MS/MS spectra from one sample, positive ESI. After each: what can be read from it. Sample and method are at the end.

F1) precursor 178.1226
strong (>30%): 178.1223 [precursor]
medium (5-30%): 58.0656 [C3H8N+] 91.0541 [C7H7+] 119.0487 [C8H7O+] 136.0760 [C8H10NO+] 150.0909 [C9H12NO+] 160.0757 172.9528
weak (<5%): 96.8977 100.8543 134.0963 [C9H12N+] 146.0596 160.1120 [C11H14N+]
Call: Ion C11H16NO+, likely [M+H]+ of C11H15NO; structure open. Observed at 0.6 min.

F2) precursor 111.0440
strong (>30%): 65.0389 [C5H5+] 111.0439 [precursor]
medium (5-30%): 55.0183 [C3H3O+] 55.0547 [C4H7+] 70.9420 88.9523 93.0335 [C6H5O+] 93.0698
weak (<5%): 56.9652 69.0700 69.9341 74.9023 80.0818 83.0491 [C5H7O+] 87.0040 88.0041 91.0544 95.0492 97.0094 98.0186
Call: Ion C6H7O2+, likely [M+H]+ of C6H6O2; structure open. Observed at 1.1 min.
Ranked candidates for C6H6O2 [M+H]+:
  Catechol, Oc1ccccc1O: 21%
  Resorcinol, Oc1cccc(O)c1: 6%
  2-methylidenecyclopentane-1,3-dione, C=C1C(=O)CCC1=O: 4%
  2-Cyclohexene-1,4-dione, O=C1C=CC(=O)CC1: 3%
  other: 66%

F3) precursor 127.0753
strong (>30%): 81.0700 [C6H9+] 85.0285 [C4H5O2+]
medium (5-30%): 57.0340 [C3H5O+] 67.9351 71.0494 [C4H7O+] 79.0543 [C6H7+] 81.0336 [C5H5O+] 83.0491 [C5H7O+] 85.0648 [C5H9O+] 109.0284 109.0647 [C7H9O+] 110.0236 127.0753 [precursor]
weak (<5%): 55.0183 55.0547 67.0546 [C5H7+] 69.0702 84.9598 85.9455 96.0445 103.9559 118.9430
Call: Ion C7H11O2+, likely [M+H]+ of C7H10O2; structure open. Observed at 0.6 min.
Ranked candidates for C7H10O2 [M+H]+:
  2-oxohept-3-enal, CCCC=CC(=O)C=O: 8%
  5-propylfuran-3-one, CCCC1=CC(=O)CO1: 6%
  2-propylbut-2-enedial, CCCC(C=O)=CC=O: 4%
  4-oxohept-2-enal, CCCC(=O)C=CC=O: 4%
  other: 78%

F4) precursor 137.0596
strong (>30%): 81.0701 [C6H9+] 109.0647 [C7H9O+] 137.0595 [precursor]
medium (5-30%): 55.9348 56.9652 67.0545 [C5H7+] 79.0543 [C6H7+] 81.0336 [C5H5O+] 89.1015 91.0542 [C7H7+] 93.0699 [C7H9+] 95.0494 [C6H7O+] 95.0853 109.1014 119.0490 [C8H7O+] 122.0360 [C7H6O2+•] 127.0392 128.1073 128.9505
weak (<5%): 52.9354
Call: Ion formula C8H9O2+; adduct and structure open. Observed at 1.1 min.

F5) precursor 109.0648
strong (>30%): 79.0544 [C6H7+] 81.0700 [C6H9+] 109.0647 [precursor]
medium (5-30%): 53.0391 [C4H5+] 67.0545 [C5H7+] 67.9352 72.9373 81.0335 [C5H5O+] 86.0065 87.0041 90.9477
weak (<5%): 51.9404 53.9725 65.0389 [C5H5+] 68.9431 77.0015 77.9990 91.0541 [C7H7+] 94.0413
Call: Ion formula C7H9O+; adduct and structure open. Observed at 0.6 min.

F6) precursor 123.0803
strong (>30%): 67.0546 [C5H7+] 95.0854 [C7H11+] 123.0804 [precursor]
medium (5-30%): 55.0547 [C4H7+] 55.9349 56.9653 72.9376 79.0181 [C5H3O+] 79.0543 [C6H7+] 81.0334 [C5H5O+] 81.0702 [C6H9+] 82.0650 89.0251 90.9478 93.0698 [C7H9+] 95.0492 [C6H7O+] 98.0306 100.0240 105.0336 105.0696 [C8H9+] 108.9583 113.9634
weak (<5%): 51.8952 69.0338 [C4H5O+] 73.9268
Call: Ion formula C8H11O+; adduct and structure open. Observed at 0.8 min.

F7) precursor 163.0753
strong (>30%): 105.0334 [C7H5O+]
medium (5-30%): 132.0804 163.0752 [precursor]
weak (<5%): 84.0809 106.0650 130.0647 139.9820
Call: Ion C10H11O2+, likely [M+H]+ of C10H10O2; structure open. Observed at 0.9 min.
Ranked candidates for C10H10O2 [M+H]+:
  Benzoylacetone, CC(=O)CC(=O)c1ccccc1: 30%
  Allyl benzoate, C=CCOC(=O)c1ccccc1: 17%
  1-(7-methoxycyclohepta-1,3,4,6-tetraen-1-yl)ethanone, COC1=CC=C=CC=C1C(C)=O: 8%
  other: 45%

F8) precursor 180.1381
strong (>30%): 180.1382 [precursor]
medium (5-30%): 136.1123 [C9H14N+] 174.9847
Call: Ion formula C11H18NO+; adduct and structure open. Observed at 1.0 min.

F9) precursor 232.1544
strong (>30%): 85.0284 [C4H5O2+]
medium (5-30%): 60.0812 [C3H10N+] 173.0805 [C8H13O4+] 232.1540 [precursor]
Call: Ion formula C11H22NO4+; adduct and structure open. Likely class: Fatty Acyls. Observed at 0.6 min.

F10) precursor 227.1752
strong (>30%): 227.1753 [precursor]
medium (5-30%): 84.9599 92.9731 96.0807 [C6H10N+] 114.0912 [C6H12NO+] 209.1652 [C12H21N2O+]
Call: Ion formula C12H23N2O2+; adduct and structure open. Observed at 0.8 min.

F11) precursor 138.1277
strong (>30%): 138.1275 [precursor]
medium (5-30%): 55.9348 93.0699 [C7H9+] 121.1011 [C9H13+] 128.9507
weak (<5%): 55.0547 56.9653 67.0544 69.0702 72.9373 79.0546 81.0699 [C6H9+] 82.0654 [C5H8N+] 83.0492 88.9685 90.9472 91.0543 94.0651 95.0490 95.0729 96.0806 [C6H10N+] 97.0649 110.0960 [C7H12N+] 111.0439 111.0802 113.9639 114.9709 121.0645 123.0677 123.1043
Call: Ion formula C9H16N+; adduct and structure open. Observed at 0.5 min.

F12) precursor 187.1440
strong (>30%): 86.0965 [C5H12N+] 128.1069 [C7H14NO+ (*CCCCCNC(C)=O)] 145.1333 [C7H17N2O+]
medium (5-30%): 60.0559 72.0446 [C3H6NO+] 81.0699 [C6H9+] 99.0439 [C5H7O2+] 99.0804 [C6H11O+] 109.0644 [C7H9O+] 141.0909 [C8H13O2+] 187.1442 [precursor]
Call: [M+H]+ of C9H18N2O2: N-(5-acetamidopentyl)acetamide, CC(=O)NCCCCCNC(C)=O. Likely class: Carboxylic acids and derivatives. Observed at 0.7 min.
Ranked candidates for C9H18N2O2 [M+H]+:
  N-(5-acetamidopentyl)acetamide, CC(=O)NCCCCCNC(C)=O: 98%
  other: 2%

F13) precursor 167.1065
strong (>30%): 81.0700 [C6H9+] 84.9598 93.0698 [C7H9+] 107.0855 [C8H11+] 109.0648 [C7H9O+] 121.0646 [C8H9O+] 121.1010 [C9H13+] 125.0595 [C7H9O2+] 125.0961 [C8H13O+] 149.0232 149.0596 149.0960 [C10H13O+] 167.1062 [precursor]
medium (5-30%): 55.0183 [C3H3O+] 65.9538 67.0547 [C5H7+] 69.0702 [C5H9+] 79.0544 [C6H7+] 83.0493 [C5H7O+] 85.0649 [C5H9O+] 95.0488 [C6H7O+] 95.0853 [C7H11+] 97.0282 [C5H5O2+] 97.0648 [C6H9O+] 97.1011 [C7H13+] 102.9703 105.0698 [C8H9+] 107.0491 [C7H7O+] 108.9705 111.0807 [C7H11O+] 120.9809 123.0798 [C8H11O+] 131.0857 [C10H11+] 139.0758 [C8H11O2+] 140.0337
Call: Ion formula C10H15O2+; adduct and structure open. Observed at 1.0 min.

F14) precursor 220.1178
strong (>30%): 90.0550 [C3H8NO2+]
medium (5-30%): 59.0495 [C3H7O+] 72.0447 [C3H6NO+] 85.0648 [C5H9O+] 98.0237 [C4H4NO2+] 103.0751 [C5H11O2+ (*C(O)C(C)(C)CO)] 116.0342 [C4H6NO3+ (*C(=O)NCCC(=O)O)] 124.0757 [C7H10NO+] 142.0864 [C7H12NO2+] 184.0969 [C9H14NO3+] 202.1073 [C9H16NO4+] 202.1236 220.1168 [precursor]
weak (<5%): 69.0702 [C5H9+] 73.0288 [C3H5O2+] 77.9395 139.8918 160.0976 [C7H14NO3+ (*CNC(=O)C(O)C(C)(C)CO)] 197.9029
Call: [M+H]+, C9H17NO5, CC(C)(CO)C(O)C(=O)NCCC(=O)O, pantothenic acid [level 2]. Belongs to Organooxygen compounds. Observed at 0.5 min.

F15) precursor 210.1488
strong (>30%): 210.1484 [precursor]
medium (5-30%): 70.0654 [C4H8N+] 97.0647 [C6H9O+] 133.1538 134.0963 [C9H12N+] 135.0804 [C9H11O+] 145.1225 [C8H17O2+] 186.9649 192.1023 192.1381 [C12H18NO+]
weak (<5%): 126.9263
Call: Ion formula C12H20NO2+; adduct and structure open. Observed at 0.7 min.

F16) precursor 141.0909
strong (>30%): 97.0648 [C6H9O+]
medium (5-30%): 55.0183 [C3H3O+] 67.0545 [C5H7+] 71.0495 [C4H7O+] 72.9373 90.9477 95.0492 [C6H7O+] 95.0854 [C7H11+] 99.0440 [C5H7O2+] 100.0242 109.0285 113.9635 116.9661 117.9662 131.9742 141.0906 [precursor]
weak (<5%): 56.9428 56.9652 69.0704 81.0700 [C6H9+] 85.0283 85.0651 113.0599 116.9728 118.0351 118.9679 123.0441 123.0803 135.0915
Call: Ion formula C8H13O2+; adduct and structure open. Observed at 0.6 min.

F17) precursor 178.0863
strong (>30%): 178.0862 [precursor]
medium (5-30%): 58.0656 [C3H8N+] 91.0543 [C7H7+] 119.0492 [C8H7O+] 136.0758 [C8H10NO+] 160.0755 [C10H10NO+] 172.9525
weak (<5%): 56.9654 75.9346 92.0529 110.9523 132.0807 [C9H10N+] 150.0918 [C9H12NO+] 154.9417 160.1125 163.0626 [C9H9NO2+•]
Call: Ion formula C10H12NO2+; adduct and structure open. Observed at 0.6 min.

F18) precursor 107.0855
strong (>30%): 79.0544 [C6H7+] 91.0542 [C7H7+] 105.0698 107.0854 [precursor]
medium (5-30%): 65.0388 [C5H5+] 67.0546 [C5H7+] 95.0493 97.0076
weak (<5%): 78.9972 92.0620
Call: Ion formula C8H11+; adduct and structure open. Observed at 0.8 min.

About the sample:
Source given for the study: environmental samples
Instrument: Q Exactive
Method: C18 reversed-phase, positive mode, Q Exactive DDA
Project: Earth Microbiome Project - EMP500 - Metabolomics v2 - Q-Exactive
